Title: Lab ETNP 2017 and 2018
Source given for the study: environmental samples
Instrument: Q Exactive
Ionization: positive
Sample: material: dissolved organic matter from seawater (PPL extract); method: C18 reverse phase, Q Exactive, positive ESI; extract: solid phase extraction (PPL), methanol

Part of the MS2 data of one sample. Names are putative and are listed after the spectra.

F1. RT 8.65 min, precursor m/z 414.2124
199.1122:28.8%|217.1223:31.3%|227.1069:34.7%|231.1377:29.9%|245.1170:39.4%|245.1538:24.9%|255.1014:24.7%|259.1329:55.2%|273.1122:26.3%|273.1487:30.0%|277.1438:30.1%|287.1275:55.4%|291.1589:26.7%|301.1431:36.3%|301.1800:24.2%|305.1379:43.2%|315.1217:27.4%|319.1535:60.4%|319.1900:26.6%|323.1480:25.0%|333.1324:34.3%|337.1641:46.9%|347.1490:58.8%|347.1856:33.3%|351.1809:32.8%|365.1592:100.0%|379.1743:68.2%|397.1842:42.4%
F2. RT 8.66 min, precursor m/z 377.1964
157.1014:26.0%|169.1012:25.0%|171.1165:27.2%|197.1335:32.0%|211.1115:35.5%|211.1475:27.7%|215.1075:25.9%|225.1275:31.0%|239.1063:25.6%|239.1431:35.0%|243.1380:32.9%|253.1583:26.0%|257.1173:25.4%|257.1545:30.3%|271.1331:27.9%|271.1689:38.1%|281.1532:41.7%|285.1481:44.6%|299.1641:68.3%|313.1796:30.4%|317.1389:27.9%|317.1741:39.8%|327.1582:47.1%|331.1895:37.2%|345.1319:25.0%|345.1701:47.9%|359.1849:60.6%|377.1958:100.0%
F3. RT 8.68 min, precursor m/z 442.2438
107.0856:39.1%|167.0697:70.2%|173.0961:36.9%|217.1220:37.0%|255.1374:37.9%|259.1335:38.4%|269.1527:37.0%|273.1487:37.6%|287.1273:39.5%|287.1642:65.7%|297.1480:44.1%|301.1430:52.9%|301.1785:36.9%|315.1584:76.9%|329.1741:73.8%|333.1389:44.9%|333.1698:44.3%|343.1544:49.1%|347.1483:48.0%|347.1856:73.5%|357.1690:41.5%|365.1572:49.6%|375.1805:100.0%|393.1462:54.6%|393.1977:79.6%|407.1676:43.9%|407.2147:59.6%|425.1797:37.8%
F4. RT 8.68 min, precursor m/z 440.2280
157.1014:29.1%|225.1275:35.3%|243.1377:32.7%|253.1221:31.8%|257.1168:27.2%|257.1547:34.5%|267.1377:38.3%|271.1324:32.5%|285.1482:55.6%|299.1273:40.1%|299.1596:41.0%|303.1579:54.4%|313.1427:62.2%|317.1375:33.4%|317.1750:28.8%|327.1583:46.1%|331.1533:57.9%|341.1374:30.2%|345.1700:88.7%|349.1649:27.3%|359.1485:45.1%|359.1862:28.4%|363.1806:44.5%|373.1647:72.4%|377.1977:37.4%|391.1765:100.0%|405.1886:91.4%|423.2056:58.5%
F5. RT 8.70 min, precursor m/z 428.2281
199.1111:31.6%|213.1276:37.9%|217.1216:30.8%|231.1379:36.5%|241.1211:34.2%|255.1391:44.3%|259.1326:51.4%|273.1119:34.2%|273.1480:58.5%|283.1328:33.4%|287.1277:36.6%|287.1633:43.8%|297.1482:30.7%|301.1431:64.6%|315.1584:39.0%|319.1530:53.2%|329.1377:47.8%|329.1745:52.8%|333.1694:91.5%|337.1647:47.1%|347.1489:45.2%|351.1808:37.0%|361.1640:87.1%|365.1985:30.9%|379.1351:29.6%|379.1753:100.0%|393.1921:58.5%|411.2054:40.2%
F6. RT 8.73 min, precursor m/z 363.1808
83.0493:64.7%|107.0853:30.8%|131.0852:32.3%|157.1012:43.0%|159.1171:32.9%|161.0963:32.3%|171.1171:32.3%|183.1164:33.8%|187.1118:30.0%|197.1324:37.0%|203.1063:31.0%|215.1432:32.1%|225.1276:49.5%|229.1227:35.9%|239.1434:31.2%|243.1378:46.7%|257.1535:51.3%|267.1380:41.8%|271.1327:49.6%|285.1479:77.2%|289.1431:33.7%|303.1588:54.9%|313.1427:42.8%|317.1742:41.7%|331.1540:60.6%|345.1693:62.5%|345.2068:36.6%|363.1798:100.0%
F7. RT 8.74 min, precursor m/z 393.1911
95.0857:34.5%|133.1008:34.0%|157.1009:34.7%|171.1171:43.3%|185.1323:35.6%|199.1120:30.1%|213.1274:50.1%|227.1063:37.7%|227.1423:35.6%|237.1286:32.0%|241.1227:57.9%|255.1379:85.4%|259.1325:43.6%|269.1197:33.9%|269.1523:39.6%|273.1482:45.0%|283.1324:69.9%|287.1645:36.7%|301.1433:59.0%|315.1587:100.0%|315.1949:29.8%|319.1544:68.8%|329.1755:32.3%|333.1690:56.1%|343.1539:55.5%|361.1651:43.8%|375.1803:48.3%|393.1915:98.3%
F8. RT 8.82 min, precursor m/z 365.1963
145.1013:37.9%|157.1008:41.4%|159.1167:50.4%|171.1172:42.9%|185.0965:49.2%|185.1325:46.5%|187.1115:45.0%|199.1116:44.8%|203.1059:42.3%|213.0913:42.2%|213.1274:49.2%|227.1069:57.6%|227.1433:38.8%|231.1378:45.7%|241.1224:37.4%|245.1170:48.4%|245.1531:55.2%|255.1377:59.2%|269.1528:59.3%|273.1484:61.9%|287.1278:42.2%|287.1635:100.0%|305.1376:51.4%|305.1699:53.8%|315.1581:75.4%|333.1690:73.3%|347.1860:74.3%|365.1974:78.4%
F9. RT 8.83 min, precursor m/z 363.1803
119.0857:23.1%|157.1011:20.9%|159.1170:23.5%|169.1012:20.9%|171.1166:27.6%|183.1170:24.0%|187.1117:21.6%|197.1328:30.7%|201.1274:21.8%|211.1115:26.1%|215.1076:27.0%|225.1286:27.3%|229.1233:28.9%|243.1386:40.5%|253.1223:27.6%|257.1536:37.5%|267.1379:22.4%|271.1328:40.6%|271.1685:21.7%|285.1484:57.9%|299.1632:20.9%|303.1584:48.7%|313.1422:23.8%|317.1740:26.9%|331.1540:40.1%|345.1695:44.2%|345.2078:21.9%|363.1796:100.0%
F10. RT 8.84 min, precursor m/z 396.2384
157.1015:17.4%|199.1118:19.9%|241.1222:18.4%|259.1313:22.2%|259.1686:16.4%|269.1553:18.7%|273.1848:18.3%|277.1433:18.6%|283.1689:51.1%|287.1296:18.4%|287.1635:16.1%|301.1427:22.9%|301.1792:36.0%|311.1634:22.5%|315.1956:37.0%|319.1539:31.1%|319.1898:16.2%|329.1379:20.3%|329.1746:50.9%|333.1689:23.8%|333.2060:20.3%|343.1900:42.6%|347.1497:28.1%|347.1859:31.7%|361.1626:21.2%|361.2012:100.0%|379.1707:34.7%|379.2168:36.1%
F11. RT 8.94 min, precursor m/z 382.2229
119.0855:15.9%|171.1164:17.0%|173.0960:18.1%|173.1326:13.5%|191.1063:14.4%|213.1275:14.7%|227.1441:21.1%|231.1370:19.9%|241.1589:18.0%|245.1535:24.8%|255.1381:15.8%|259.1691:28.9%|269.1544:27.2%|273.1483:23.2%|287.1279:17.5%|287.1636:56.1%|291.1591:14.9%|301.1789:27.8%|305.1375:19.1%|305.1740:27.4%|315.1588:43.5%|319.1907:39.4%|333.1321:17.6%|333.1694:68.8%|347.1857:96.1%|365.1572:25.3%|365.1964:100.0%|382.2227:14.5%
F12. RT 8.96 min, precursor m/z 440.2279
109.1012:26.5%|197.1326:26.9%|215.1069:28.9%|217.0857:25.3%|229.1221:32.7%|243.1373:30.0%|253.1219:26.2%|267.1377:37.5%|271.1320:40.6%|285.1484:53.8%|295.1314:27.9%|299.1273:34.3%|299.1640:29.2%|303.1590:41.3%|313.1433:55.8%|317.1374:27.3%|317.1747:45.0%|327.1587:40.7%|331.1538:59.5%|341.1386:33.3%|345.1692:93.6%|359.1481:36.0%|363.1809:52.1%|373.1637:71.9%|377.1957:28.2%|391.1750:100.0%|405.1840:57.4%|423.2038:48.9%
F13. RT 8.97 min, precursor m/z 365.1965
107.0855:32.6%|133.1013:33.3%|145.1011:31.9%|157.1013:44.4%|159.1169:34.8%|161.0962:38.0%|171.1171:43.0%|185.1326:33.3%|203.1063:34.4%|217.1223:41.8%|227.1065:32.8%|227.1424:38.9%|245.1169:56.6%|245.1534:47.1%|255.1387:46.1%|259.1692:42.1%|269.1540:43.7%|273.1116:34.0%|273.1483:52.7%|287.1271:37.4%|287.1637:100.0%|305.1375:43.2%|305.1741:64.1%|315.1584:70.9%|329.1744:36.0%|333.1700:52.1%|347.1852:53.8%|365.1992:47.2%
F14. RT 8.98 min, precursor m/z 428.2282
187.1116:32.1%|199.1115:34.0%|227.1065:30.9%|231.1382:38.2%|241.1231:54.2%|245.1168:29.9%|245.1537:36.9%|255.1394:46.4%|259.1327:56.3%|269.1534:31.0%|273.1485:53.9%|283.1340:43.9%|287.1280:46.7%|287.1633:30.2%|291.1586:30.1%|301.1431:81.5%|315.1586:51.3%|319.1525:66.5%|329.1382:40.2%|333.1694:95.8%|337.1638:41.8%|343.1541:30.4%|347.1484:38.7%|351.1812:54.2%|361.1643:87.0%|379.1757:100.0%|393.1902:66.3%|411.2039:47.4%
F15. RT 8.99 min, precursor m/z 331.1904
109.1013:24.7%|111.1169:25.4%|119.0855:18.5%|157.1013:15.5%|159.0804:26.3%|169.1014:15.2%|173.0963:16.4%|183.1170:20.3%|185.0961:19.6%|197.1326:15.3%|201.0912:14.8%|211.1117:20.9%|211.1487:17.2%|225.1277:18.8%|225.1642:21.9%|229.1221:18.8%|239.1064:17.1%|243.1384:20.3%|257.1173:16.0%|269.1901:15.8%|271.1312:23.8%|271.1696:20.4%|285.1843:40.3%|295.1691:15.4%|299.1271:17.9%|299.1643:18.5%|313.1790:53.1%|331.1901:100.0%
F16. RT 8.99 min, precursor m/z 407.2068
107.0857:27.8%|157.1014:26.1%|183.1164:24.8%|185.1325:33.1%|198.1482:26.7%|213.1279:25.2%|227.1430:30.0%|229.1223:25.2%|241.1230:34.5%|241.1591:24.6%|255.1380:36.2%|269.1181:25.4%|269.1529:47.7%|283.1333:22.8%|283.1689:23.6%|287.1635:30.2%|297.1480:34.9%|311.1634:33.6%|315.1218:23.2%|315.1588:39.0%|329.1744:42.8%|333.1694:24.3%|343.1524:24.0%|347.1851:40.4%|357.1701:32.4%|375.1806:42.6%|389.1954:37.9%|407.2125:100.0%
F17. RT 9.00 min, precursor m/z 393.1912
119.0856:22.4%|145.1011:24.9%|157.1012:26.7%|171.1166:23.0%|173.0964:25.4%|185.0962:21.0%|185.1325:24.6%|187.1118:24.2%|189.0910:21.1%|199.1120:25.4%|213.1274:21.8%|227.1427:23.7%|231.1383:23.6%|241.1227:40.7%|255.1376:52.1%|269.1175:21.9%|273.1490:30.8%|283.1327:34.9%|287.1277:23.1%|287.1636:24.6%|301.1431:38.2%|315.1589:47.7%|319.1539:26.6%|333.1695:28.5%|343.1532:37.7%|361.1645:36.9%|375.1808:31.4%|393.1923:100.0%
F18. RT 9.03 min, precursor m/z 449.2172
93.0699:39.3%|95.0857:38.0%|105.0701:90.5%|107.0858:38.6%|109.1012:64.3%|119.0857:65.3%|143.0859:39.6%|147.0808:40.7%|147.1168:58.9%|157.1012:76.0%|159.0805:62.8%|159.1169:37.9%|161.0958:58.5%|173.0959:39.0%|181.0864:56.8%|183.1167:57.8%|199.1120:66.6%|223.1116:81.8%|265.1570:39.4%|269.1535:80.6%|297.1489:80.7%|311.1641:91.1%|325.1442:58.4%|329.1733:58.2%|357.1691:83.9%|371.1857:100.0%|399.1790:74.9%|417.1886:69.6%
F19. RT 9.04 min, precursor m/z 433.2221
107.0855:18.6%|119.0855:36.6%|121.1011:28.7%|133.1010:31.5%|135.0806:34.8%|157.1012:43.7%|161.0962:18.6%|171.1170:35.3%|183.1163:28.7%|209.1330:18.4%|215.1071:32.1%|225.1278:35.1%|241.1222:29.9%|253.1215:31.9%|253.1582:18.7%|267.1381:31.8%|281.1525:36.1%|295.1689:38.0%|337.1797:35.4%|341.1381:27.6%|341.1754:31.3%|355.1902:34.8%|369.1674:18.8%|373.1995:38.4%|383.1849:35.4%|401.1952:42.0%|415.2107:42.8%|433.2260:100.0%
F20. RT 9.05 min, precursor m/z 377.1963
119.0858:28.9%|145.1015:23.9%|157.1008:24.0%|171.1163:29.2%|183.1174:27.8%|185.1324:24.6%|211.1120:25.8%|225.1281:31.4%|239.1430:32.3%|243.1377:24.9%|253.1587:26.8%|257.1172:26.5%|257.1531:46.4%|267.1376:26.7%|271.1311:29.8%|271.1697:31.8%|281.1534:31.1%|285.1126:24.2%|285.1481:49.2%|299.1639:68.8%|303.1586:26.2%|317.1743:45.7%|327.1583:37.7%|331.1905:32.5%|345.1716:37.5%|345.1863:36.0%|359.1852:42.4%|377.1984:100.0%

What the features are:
F1 (414.2124): C20H32NO8+; most likely C20H28O8 as [M+NH4]+. No structure assigned.
Assigned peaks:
  m/z 397.1842 C20H29O8+ loss of NH3
  m/z 379.1743 C20H27O7+ loss of H2O + NH3
  m/z 365.1592 C19H25O7+ loss of CH7NO
  m/z 351.1809 C19H27O6+ loss of CH5NO2
  m/z 347.1490 C19H23O6+ loss of CH9NO2
  m/z 337.1641 C18H25O6+ loss of C2H7NO2
  m/z 333.1324 C18H21O6+ loss of C2H11NO2
  m/z 323.1480 C17H23O6+ loss of C3H9NO2
  m/z 319.1900 C19H27O4+ loss of CH5NO4
  m/z 319.1535 C18H23O5+ loss of C2H9NO3
  m/z 315.1217 C18H19O5+ loss of C2H13NO3
  m/z 305.1379 C17H21O5+
  m/z 301.1800 C19H25O3+
  m/z 301.1431 C18H21O4+
  m/z 291.1589 C17H23O4+
  m/z 287.1275 C17H19O4+
  m/z 277.1438 C16H21O4+
  m/z 273.1487 C17H21O3+
  m/z 245.1538 C16H21O2+
  m/z 231.1377 C15H19O2+
  m/z 227.1069 C15H15O2+
  m/z 217.1223 C14H17O2+
  m/z 199.1122 C14H15O+
F2 (377.1964): Composition C21H29O6+; not identified further.
Assigned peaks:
  m/z 377.1958 C21H29O6+ (precursor)
  m/z 359.1849 C21H27O5+ loss of H2O
  m/z 345.1701 C20H25O5+ loss of CH4O
  m/z 331.1895 C20H27O4+ loss of CH2O2
  m/z 327.1582 C20H23O4+ loss of CH6O2
  m/z 317.1741 C19H25O4+ loss of C2H4O2
  m/z 317.1389 C18H21O5+ loss of C3H8O
  m/z 313.1796 C20H25O3+ loss of CH2O2 + H2O
  m/z 299.1641 C19H23O3+ loss of C2H6O3
  m/z 285.1481 C18H21O3+ loss of C3H8O3
  m/z 281.1532 C19H21O2+ loss of C2H8O4
  m/z 271.1689 C18H23O2+
  m/z 271.1331 C17H19O3+
  m/z 257.1545 C17H21O2+
  m/z 257.1173 C16H17O3+
  m/z 253.1583 C18H21O+
  m/z 243.1380 C16H19O2+
  m/z 239.1431 C17H19O+
  m/z 225.1275 C16H17O+
  m/z 215.1075 C14H15O2+
  m/z 211.1475 C16H19+
  m/z 211.1115 C15H15O+
  m/z 171.1165 C13H15+
  m/z 169.1012 C13H13+
  m/z 157.1014 C12H13+
F3 (442.2438): C22H36NO8+; most likely C22H32O8 as [M+NH4]+. No structure assigned.
Assigned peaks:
  m/z 375.1805 C21H27O6+ loss of CH9NO2
  m/z 357.1690 C21H25O5+ loss of CH11NO3
  m/z 347.1856 C20H27O5+ loss of C2H9NO3
  m/z 347.1483 C19H23O6+ loss of C3H13NO2
  m/z 343.1544 C20H23O5+ loss of C2H13NO3
  m/z 333.1698 C19H25O5+
  m/z 329.1741 C20H25O4+
  m/z 315.1584 C19H23O4+
  m/z 297.1480 C19H21O3+
  m/z 217.1220 C14H17O2+
  m/z 173.0961 C12H13O+
  m/z 167.0697 C9H11O3+
  m/z 107.0856 C8H11+
F4 (440.2280): C22H34NO8+; most likely C22H30O8 as [M+NH4]+. No structure assigned.
Assigned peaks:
  m/z 391.1765 C21H27O7+ loss of CH7NO
  m/z 373.1647 C21H25O6+ loss of CH9NO2
  m/z 363.1806 C20H27O6+ loss of C2H7NO2
  m/z 359.1862 C21H27O5+ loss of CH7NO3
  m/z 359.1485 C20H23O6+ loss of C2H11NO2
  m/z 349.1649 C19H25O6+ loss of C3H9NO2
  m/z 345.1700 C20H25O5+ loss of C2H9NO3
  m/z 341.1374 C20H21O5+ loss of C2H13NO3
  m/z 331.1533 C19H23O5+
  m/z 327.1583 C20H23O4+
  m/z 317.1750 C19H25O4+
  m/z 313.1427 C19H21O4+
  m/z 303.1579 C18H23O4+
  m/z 243.1377 C16H19O2+
  m/z 225.1275 C16H17O+
  m/z 157.1014 C12H13+
F5 (428.2281): C21H34NO8+; most likely C21H30O8 as [M+NH4]+. No structure assigned.
Assigned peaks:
  m/z 393.1921 C21H29O7+ loss of H2O + NH3
  m/z 379.1753 C20H27O7+ loss of CH7NO
  m/z 361.1640 C20H25O6+ loss of CH9NO2
  m/z 351.1808 C19H27O6+ loss of C2H7NO2
  m/z 347.1489 C19H23O6+ loss of C2H11NO2
  m/z 337.1647 C18H25O6+ loss of C3H9NO2
  m/z 333.1694 C19H25O5+ loss of C2H9NO3
  m/z 329.1745 C20H25O4+ loss of CH9NO4
  m/z 329.1377 C19H21O5+ loss of C2H13NO3
  m/z 319.1530 C18H23O5+
  m/z 315.1584 C19H23O4+
  m/z 301.1431 C18H21O4+
  m/z 297.1482 C19H21O3+
  m/z 287.1633 C18H23O3+
  m/z 283.1328 C18H19O3+
  m/z 231.1379 C15H19O2+
  m/z 217.1216 C14H17O2+
  m/z 213.1276 C15H17O+
  m/z 199.1111 C14H15O+
F6 (363.1808): Composition C20H27O6+; not identified further.
Assigned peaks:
  m/z 363.1798 C20H27O6+ (precursor)
  m/z 345.1693 C20H25O5+ loss of H2O
  m/z 331.1540 C19H23O5+ loss of CH4O
  m/z 317.1742 C19H25O4+ loss of CH2O2
  m/z 313.1427 C19H21O4+ loss of CH6O2
  m/z 303.1588 C18H23O4+ loss of C2H4O2
  m/z 289.1431 C17H21O4+ loss of C3H6O2
  m/z 285.1479 C18H21O3+ loss of C2H6O3
  m/z 271.1327 C17H19O3+ loss of C3H8O3
  m/z 267.1380 C18H19O2+ loss of C2H8O4
  m/z 257.1535 C17H21O2+
  m/z 243.1378 C16H19O2+
  m/z 239.1434 C17H19O+
  m/z 229.1227 C15H17O2+
  m/z 225.1276 C16H17O+
  m/z 215.1432 C15H19O+
  m/z 203.1063 C13H15O2+
  m/z 197.1324 C15H17+
  m/z 187.1118 C13H15O+
  m/z 183.1164 C14H15+
  m/z 171.1171 C13H15+
  m/z 161.0963 C11H13O+
  m/z 159.1171 C12H15+
  m/z 157.1012 C12H13+
  m/z 131.0852 C10H11+
  m/z 107.0853 C8H11+
  m/z 83.0493 C5H7O+
F7 (393.1911): Composition C21H29O7+; not identified further.
Assigned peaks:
  m/z 393.1915 C21H29O7+ (precursor)
  m/z 375.1803 C21H27O6+ loss of H2O
  m/z 361.1651 C20H25O6+ loss of CH4O
  m/z 343.1539 C20H23O5+ loss of CH6O2
  m/z 333.1690 C19H25O5+ loss of C2H4O2
  m/z 329.1755 C20H25O4+ loss of CH2O2 + H2O
  m/z 319.1544 C18H23O5+ loss of C3H6O2
  m/z 315.1949 C20H27O3+ loss of CH2O4
  m/z 315.1587 C19H23O4+ loss of C2H6O3
  m/z 301.1433 C18H21O4+ loss of C3H8O3
  m/z 287.1645 C18H23O3+
  m/z 283.1324 C18H19O3+
  m/z 273.1482 C17H21O3+
  m/z 259.1325 C16H19O3+
  m/z 255.1379 C17H19O2+
  m/z 241.1227 C16H17O2+
  m/z 227.1423 C16H19O+
  m/z 227.1063 C15H15O2+
  m/z 213.1274 C15H17O+
  m/z 199.1120 C14H15O+
  m/z 185.1323 C14H17+
  m/z 171.1171 C13H15+
  m/z 157.1009 C12H13+
  m/z 133.1008 C10H13+
  m/z 95.0857 C7H11+
F8 (365.1963): Composition C20H29O6+; not identified further.
Assigned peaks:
  m/z 365.1974 C20H29O6+ (precursor)
  m/z 347.1860 C20H27O5+ loss of H2O
  m/z 333.1690 C19H25O5+ loss of CH4O
  m/z 315.1581 C19H23O4+ loss of CH6O2
  m/z 305.1376 C17H21O5+ loss of C3H8O
  m/z 287.1635 C18H23O3+ loss of C2H6O3
  m/z 287.1278 C17H19O4+ loss of C3H10O2
  m/z 273.1484 C17H21O3+ loss of C3H8O3
  m/z 269.1528 C18H21O2+ loss of C2H8O4
  m/z 255.1377 C17H19O2+
  m/z 245.1531 C16H21O2+
  m/z 245.1170 C15H17O3+
  m/z 231.1378 C15H19O2+
  m/z 227.1433 C16H19O+
  m/z 213.1274 C15H17O+
  m/z 203.1059 C13H15O2+
  m/z 199.1116 C14H15O+
  m/z 187.1115 C13H15O+
  m/z 185.1325 C14H17+
  m/z 185.0965 C13H13O+
  m/z 171.1172 C13H15+
  m/z 159.1167 C12H15+
  m/z 157.1008 C12H13+
  m/z 145.1013 C11H13+
F9 (363.1803): Composition C20H27O6+; not identified further.
Assigned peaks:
  m/z 363.1796 C20H27O6+ (precursor)
  m/z 345.1695 C20H25O5+ loss of H2O
  m/z 331.1540 C19H23O5+ loss of CH4O
  m/z 317.1740 C19H25O4+ loss of CH2O2
  m/z 313.1422 C19H21O4+ loss of CH6O2
  m/z 303.1584 C18H23O4+ loss of C2H4O2
  m/z 299.1632 C19H23O3+ loss of CH2O2 + H2O
  m/z 285.1484 C18H21O3+ loss of C2H6O3
  m/z 271.1685 C18H23O2+ loss of C2H4O4
  m/z 271.1328 C17H19O3+ loss of C3H8O3
  m/z 267.1379 C18H19O2+ loss of C2H8O4
  m/z 257.1536 C17H21O2+
  m/z 253.1223 C17H17O2+
  m/z 243.1386 C16H19O2+
  m/z 229.1233 C15H17O2+
  m/z 215.1076 C14H15O2+
  m/z 211.1115 C15H15O+
  m/z 201.1274 C14H17O+
  m/z 197.1328 C15H17+
  m/z 187.1117 C13H15O+
  m/z 183.1170 C14H15+
  m/z 171.1166 C13H15+
  m/z 169.1012 C13H13+
  m/z 159.1170 C12H15+
  m/z 157.1011 C12H13+
  m/z 119.0857 C9H11+
F10 (396.2384): C21H34NO6+; most likely C21H30O6 as [M+NH4]+. No structure assigned.
Assigned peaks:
  m/z 361.2012 C21H29O5+ loss of H2O + NH3
  m/z 347.1859 C20H27O5+ loss of CH7NO
  m/z 343.1900 C21H27O4+ loss of 2 H2O + NH3
  m/z 333.2060 C20H29O4+ loss of CH5NO2
  m/z 333.1689 C19H25O5+ loss of C2H9NO
  m/z 329.1746 C20H25O4+ loss of CH9NO2
  m/z 319.1898 C19H27O4+ loss of C2H7NO2
  m/z 319.1539 C18H23O5+ loss of C3H11NO
  m/z 315.1956 C20H27O3+ loss of CH7NO3
  m/z 311.1634 C20H23O3+ loss of CH11NO3
  m/z 301.1792 C19H25O3+ loss of C2H9NO3
  m/z 301.1427 C18H21O4+ loss of C3H13NO2
  m/z 287.1635 C18H23O3+
  m/z 283.1689 C19H23O2+
  m/z 277.1433 C16H21O4+
  m/z 273.1848 C18H25O2+
  m/z 259.1686 C17H23O2+
  m/z 199.1118 C14H15O+
  m/z 157.1015 C12H13+
F11 (382.2229): C20H32NO6+; most likely C20H28O6 as [M+NH4]+. No structure assigned.
Assigned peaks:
  m/z 382.2227 C20H32NO6+ (precursor)
  m/z 365.1964 C20H29O6+ loss of NH3
  m/z 347.1857 C20H27O5+ loss of H2O + NH3
  m/z 333.1694 C19H25O5+ loss of CH7NO
  m/z 319.1907 C19H27O4+ loss of CH5NO2
  m/z 315.1588 C19H23O4+ loss of CH9NO2
  m/z 305.1740 C18H25O4+ loss of C2H7NO2
  m/z 305.1375 C17H21O5+ loss of C3H11NO
  m/z 301.1789 C19H25O3+ loss of CH7NO3
  m/z 291.1591 C17H23O4+ loss of C3H9NO2
  m/z 287.1636 C18H23O3+ loss of C2H9NO3
  m/z 287.1279 C17H19O4+ loss of C3H13NO2
  m/z 273.1483 C17H21O3+
  m/z 269.1544 C18H21O2+
  m/z 259.1691 C17H23O2+
  m/z 255.1381 C17H19O2+
  m/z 245.1535 C16H21O2+
  m/z 241.1589 C17H21O+
  m/z 231.1370 C15H19O2+
  m/z 191.1063 C12H15O2+
  m/z 173.1326 C13H17+
  m/z 173.0960 C12H13O+
  m/z 171.1164 C13H15+
  m/z 119.0855 C9H11+
F12 (440.2279): C22H34NO8+; most likely C22H30O8 as [M+NH4]+. No structure assigned.
Assigned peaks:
  m/z 391.1750 C21H27O7+ loss of CH7NO
  m/z 377.1957 C21H29O6+ loss of CH5NO2
  m/z 373.1637 C21H25O6+ loss of CH9NO2
  m/z 363.1809 C20H27O6+ loss of C2H7NO2
  m/z 359.1481 C20H23O6+ loss of C2H11NO2
  m/z 345.1692 C20H25O5+ loss of C2H9NO3
  m/z 341.1386 C20H21O5+ loss of C2H13NO3
  m/z 331.1538 C19H23O5+
  m/z 327.1587 C20H23O4+
  m/z 317.1747 C19H25O4+
  m/z 313.1433 C19H21O4+
  m/z 303.1590 C18H23O4+
  m/z 299.1640 C19H23O3+
  m/z 243.1373 C16H19O2+
  m/z 229.1221 C15H17O2+
  m/z 217.0857 C13H13O3+
  m/z 215.1069 C14H15O2+
  m/z 197.1326 C15H17+
  m/z 109.1012 C8H13+
F13 (365.1965): Composition C20H29O6+; not identified further.
Assigned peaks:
  m/z 365.1992 C20H29O6+ (precursor)
  m/z 347.1852 C20H27O5+ loss of H2O
  m/z 333.1700 C19H25O5+ loss of CH4O
  m/z 329.1744 C20H25O4+ loss of 2 H2O
  m/z 315.1584 C19H23O4+ loss of CH6O2
  m/z 305.1741 C18H25O4+ loss of C2H4O2
  m/z 305.1375 C17H21O5+ loss of C3H8O
  m/z 287.1637 C18H23O3+ loss of C2H6O3
  m/z 287.1271 C17H19O4+ loss of C3H10O2
  m/z 273.1483 C17H21O3+ loss of C3H8O3
  m/z 269.1540 C18H21O2+ loss of C2H8O4
  m/z 259.1692 C17H23O2+
  m/z 255.1387 C17H19O2+
  m/z 245.1534 C16H21O2+
  m/z 245.1169 C15H17O3+
  m/z 227.1424 C16H19O+
  m/z 217.1223 C14H17O2+
  m/z 203.1063 C13H15O2+
  m/z 185.1326 C14H17+
  m/z 171.1171 C13H15+
  m/z 161.0962 C11H13O+
  m/z 159.1169 C12H15+
  m/z 157.1013 C12H13+
  m/z 145.1011 C11H13+
  m/z 133.1013 C10H13+
  m/z 107.0855 C8H11+
F14 (428.2282): C21H34NO8+; most likely C21H30O8 as [M+NH4]+. No structure assigned.
Assigned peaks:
  m/z 393.1902 C21H29O7+ loss of H2O + NH3
  m/z 379.1757 C20H27O7+ loss of CH7NO
  m/z 361.1643 C20H25O6+ loss of CH9NO2
  m/z 351.1812 C19H27O6+ loss of C2H7NO2
  m/z 347.1484 C19H23O6+ loss of C2H11NO2
  m/z 343.1541 C20H23O5+ loss of CH11NO3
  m/z 337.1638 C18H25O6+ loss of C3H9NO2
  m/z 333.1694 C19H25O5+ loss of C2H9NO3
  m/z 329.1382 C19H21O5+ loss of C2H13NO3
  m/z 315.1586 C19H23O4+
  m/z 301.1431 C18H21O4+
  m/z 291.1586 C17H23O4+
  m/z 287.1633 C18H23O3+
  m/z 283.1340 C18H19O3+
  m/z 269.1534 C18H21O2+
  m/z 245.1537 C16H21O2+
  m/z 231.1382 C15H19O2+
  m/z 227.1065 C15H15O2+
  m/z 199.1115 C14H15O+
  m/z 187.1116 C13H15O+
F15 (331.1904): Composition C20H27O4+; not identified further.
Assigned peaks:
  m/z 331.1901 C20H27O4+ (precursor)
  m/z 313.1790 C20H25O3+ loss of H2O
  m/z 299.1643 C19H23O3+ loss of CH4O
  m/z 295.1691 C20H23O2+ loss of 2 H2O
  m/z 285.1843 C19H25O2+ loss of CH2O2
  m/z 271.1696 C18H23O2+ loss of C2H4O2
  m/z 269.1901 C19H25O+ loss of CH2O3
  m/z 257.1173 C16H17O3+ loss of C4H10O
  m/z 243.1384 C16H19O2+ loss of C4H8O2
  m/z 229.1221 C15H17O2+
  m/z 225.1642 C17H21+
  m/z 225.1277 C16H17O+
  m/z 211.1487 C16H19+
  m/z 211.1117 C15H15O+
  m/z 201.0912 C13H13O2+
  m/z 197.1326 C15H17+
  m/z 185.0961 C13H13O+
  m/z 183.1170 C14H15+
  m/z 173.0963 C12H13O+
  m/z 169.1014 C13H13+
  m/z 159.0804 C11H11O+
  m/z 157.1013 C12H13+
  m/z 119.0855 C9H11+
  m/z 111.1169 C8H15+
  m/z 109.1013 C8H13+
F16 (407.2068): Not annotated.
F17 (393.1912): Composition C21H29O7+; not identified further.
Assigned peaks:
  m/z 393.1923 C21H29O7+ (precursor)
  m/z 375.1808 C21H27O6+ loss of H2O
  m/z 361.1645 C20H25O6+ loss of CH4O
  m/z 343.1532 C20H23O5+ loss of CH6O2
  m/z 333.1695 C19H25O5+ loss of C2H4O2
  m/z 319.1539 C18H23O5+ loss of C3H6O2
  m/z 315.1589 C19H23O4+ loss of C2H6O3
  m/z 301.1431 C18H21O4+ loss of C3H8O3
  m/z 287.1636 C18H23O3+
  m/z 287.1277 C17H19O4+
  m/z 283.1327 C18H19O3+
  m/z 273.1490 C17H21O3+
  m/z 255.1376 C17H19O2+
  m/z 241.1227 C16H17O2+
  m/z 231.1383 C15H19O2+
  m/z 227.1427 C16H19O+
  m/z 213.1274 C15H17O+
  m/z 199.1120 C14H15O+
  m/z 189.0910 C12H13O2+
  m/z 187.1118 C13H15O+
  m/z 185.1325 C14H17+
  m/z 185.0962 C13H13O+
  m/z 173.0964 C12H13O+
  m/z 171.1166 C13H15+
  m/z 157.1012 C12H13+
  m/z 145.1011 C11H13+
  m/z 119.0856 C9H11+
F18 (449.2172): No annotation.
F19 (433.2221): Composition C24H33O7+; not identified further.
Assigned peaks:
  m/z 433.2260 C24H33O7+ (precursor)
  m/z 415.2107 C24H31O6+ loss of H2O
  m/z 401.1952 C23H29O6+ loss of CH4O
  m/z 383.1849 C23H27O5+ loss of CH6O2
  m/z 373.1995 C22H29O5+ loss of C2H4O2
  m/z 355.1902 C22H27O4+ loss of C2H6O3
  m/z 341.1754 C21H25O4+ loss of C3H8O3
  m/z 337.1797 C22H25O3+ loss of C2H8O4
  m/z 295.1689 C20H23O2+
  m/z 281.1525 C19H21O2+
  m/z 267.1381 C18H19O2+
  m/z 253.1582 C18H21O+
  m/z 253.1215 C17H17O2+
  m/z 241.1222 C16H17O2+
  m/z 225.1278 C16H17O+
  m/z 215.1071 C14H15O2+
  m/z 209.1330 C16H17+
  m/z 183.1163 C14H15+
  m/z 171.1170 C13H15+
  m/z 161.0962 C11H13O+
  m/z 157.1012 C12H13+
  m/z 135.0806 C9H11O+
  m/z 133.1010 C10H13+
  m/z 121.1011 C9H13+
  m/z 119.0855 C9H11+
  m/z 107.0855 C8H11+
Chance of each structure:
  Eplerenone hydroxy acid, COC(=O)C1CC2=CC(=O)CCC2(C)C23OC2CC2(C)C(CCC2(O)CCC(=O)O)C13 as [M+H]+, p=8%
  Nigakilactone E, COC1=CC(C)C2CC3OC(=O)CC4C(C)(O)C(OC)C(OC(C)=O)C(C2(C)C1=O)C34C as [M+H-H2O]+, p=5%
  other, p=87%
F20 (377.1963): Not annotated.
